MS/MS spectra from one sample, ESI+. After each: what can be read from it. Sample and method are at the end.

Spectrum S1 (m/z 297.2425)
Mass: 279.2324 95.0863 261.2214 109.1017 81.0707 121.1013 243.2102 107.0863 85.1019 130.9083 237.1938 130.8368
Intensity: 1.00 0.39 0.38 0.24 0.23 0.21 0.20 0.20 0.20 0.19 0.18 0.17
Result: Fragments: 279.2324 C18H31O2+, 109.1017 C8H13+, 95.0863 C7H11+. Composition C18H33O3+; not identified further. It comes off at 0.1 min. Energy setting: 25.

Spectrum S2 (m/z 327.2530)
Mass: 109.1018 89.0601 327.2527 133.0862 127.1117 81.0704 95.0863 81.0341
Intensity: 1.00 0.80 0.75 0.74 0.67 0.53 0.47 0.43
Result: Main product ions: 127.1117 C8H15O+, 109.1018 C8H13+. Composition C19H35O4+; not identified further. It comes off at 0.6 min. Energy setting: 25.

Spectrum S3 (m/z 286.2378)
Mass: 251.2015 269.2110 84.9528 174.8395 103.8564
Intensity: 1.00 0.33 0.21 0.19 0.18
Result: Composition C16H32NO3+; not identified further. It comes off at 0.7 min. Energy setting: 25.
Candidates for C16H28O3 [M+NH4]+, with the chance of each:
  13% 3-oxo-2-pentyl-cyclopentanehexanoic acid, CCCCCC1C(=O)CCC1CCCCCC(=O)O
  87% not listed

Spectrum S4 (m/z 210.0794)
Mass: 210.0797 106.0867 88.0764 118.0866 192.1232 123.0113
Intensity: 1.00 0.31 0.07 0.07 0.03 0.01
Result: Main product ions: 118.0866 C5H12NO2+, 106.0867 C4H12NO2+, 88.0764 C4H10NO+. Best ion formula, uncertain: C7H16NO4S+. It comes off at 0.8 min. Energy setting: 25.
Candidates, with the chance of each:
  25% 3-[bis(2-hydroxyethyl)amino]propane-1-sulfonic acid, O=S(=O)(O)CCCN(CCO)CCO as [M+H-H2O]+
  9% 2-[bis(2-hydroxyethyl)amino]-3-sulfanylpropanoic acid, O=C(O)C(CS)N(CCO)CCO as [M+H]+
  66% not listed

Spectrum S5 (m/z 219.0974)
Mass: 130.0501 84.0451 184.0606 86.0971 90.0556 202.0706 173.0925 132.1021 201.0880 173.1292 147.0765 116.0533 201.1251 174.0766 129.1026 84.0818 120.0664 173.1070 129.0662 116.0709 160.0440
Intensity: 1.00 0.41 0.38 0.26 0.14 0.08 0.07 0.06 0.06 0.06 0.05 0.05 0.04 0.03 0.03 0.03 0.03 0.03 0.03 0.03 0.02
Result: Assigned ions: 130.0501 C5H8NO3+, 84.0451 C4H6NO+. Ion C8H15N2O5+, likely [M+H]+ of C8H14N2O5; structure open. Class: Carboxylic acids and derivatives. It comes off at 0.8 min. Energy setting: 25.
Candidates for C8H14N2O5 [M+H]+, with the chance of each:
  40% N-lactoylglutamine, CC(O)C(=O)NC(CCC(N)=O)C(=O)O
  13% Alanine glutamate, CC(N)C(=O)NC(CCC(=O)O)C(=O)O
  47% not listed

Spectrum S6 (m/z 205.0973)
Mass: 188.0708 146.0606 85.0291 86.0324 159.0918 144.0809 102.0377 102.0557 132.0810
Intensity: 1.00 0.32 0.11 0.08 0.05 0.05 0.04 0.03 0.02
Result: Neutral losses: H3N (ammonia) to 188.0708, CH2O2 (formic acid (or H2O + CO)) to 159.0918. Characteristic ions: 159.0918 tryptophan immonium. Putatively Tryptophan (C11H12N2O2, [M+H]+): NC(Cc1c[nH]c2ccccc12)C(=O)O Alternative with the same formula: O=C(O)CNCc1c[nH]c2ccccc12. Class: Organoheterocyclic compounds > Indoles and derivatives. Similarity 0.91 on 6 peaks. It comes off at 0.8 min. Energy setting: 25.

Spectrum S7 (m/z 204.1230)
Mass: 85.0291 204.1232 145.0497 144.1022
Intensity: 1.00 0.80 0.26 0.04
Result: Peaks explained: 145.0497 C6H9O4+, 144.1022 C7H14NO2+, 85.0291 C4H5O2+. Composition C9H18NO4+; not identified further. It comes off at 0.8 min. Energy setting: 25.

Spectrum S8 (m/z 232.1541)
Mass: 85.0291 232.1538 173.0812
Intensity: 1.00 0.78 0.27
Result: Fragment formulas: 173.0812 C8H13O4+, 85.0291 C4H5O2+. Composition C11H22NO4+; not identified further. It comes off at 0.8 min. Energy setting: 25.

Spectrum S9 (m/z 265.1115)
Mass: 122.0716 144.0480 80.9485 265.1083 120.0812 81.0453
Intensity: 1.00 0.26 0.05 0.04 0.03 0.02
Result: Peaks explained: 144.0480 C6H10NOS+, 122.0716 C6H8N3+. Composition C12H17N4OS+; not identified further. Class: Diazines. It comes off at 0.8 min. Energy setting: 25.

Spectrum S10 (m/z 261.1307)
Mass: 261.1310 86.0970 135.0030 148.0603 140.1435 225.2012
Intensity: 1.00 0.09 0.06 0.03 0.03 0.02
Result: Unknown. It comes off at 0.8 min. Energy setting: 25.

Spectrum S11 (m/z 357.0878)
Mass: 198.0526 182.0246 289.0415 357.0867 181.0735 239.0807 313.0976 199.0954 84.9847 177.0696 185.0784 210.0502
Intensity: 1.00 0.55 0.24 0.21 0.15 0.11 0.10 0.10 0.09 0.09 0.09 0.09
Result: Fragments: 239.0807 C12H12N2NaO2+, 198.0526 C10H9NNaO2+, 177.0696 C6H13N2O2S+. [M+Na]+ of C16H18N2O4S: Penicillin G, CC1(C)SC2C(NC(=O)Cc3ccccc3)C(=O)N2C1C(=O)O, or an isomer much like it. It comes off at 0.8 min. Energy setting: 25.
Candidates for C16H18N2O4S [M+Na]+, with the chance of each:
  96% Penicillin G, CC1(C)SC2C(NC(=O)Cc3ccccc3)C(=O)N2C1C(=O)O
  4% not listed

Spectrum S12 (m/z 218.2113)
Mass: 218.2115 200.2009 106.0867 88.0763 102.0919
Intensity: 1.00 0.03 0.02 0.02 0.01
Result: Composition C12H28NO2+; not identified further. It comes off at 0.8 min. Energy setting: 25.

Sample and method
Species: Homo sapiens
Instrument: Thermo Q Exactive Orbitrap
Material: renal cancer cells
Medium: DMEM with 10% fetal bovine serum
Method: positive ion mode
Strain: RCC4
Extract: methanol-chloroform lipid extraction
Genotype: STBD1 knockdown (shSTBD1)
Study: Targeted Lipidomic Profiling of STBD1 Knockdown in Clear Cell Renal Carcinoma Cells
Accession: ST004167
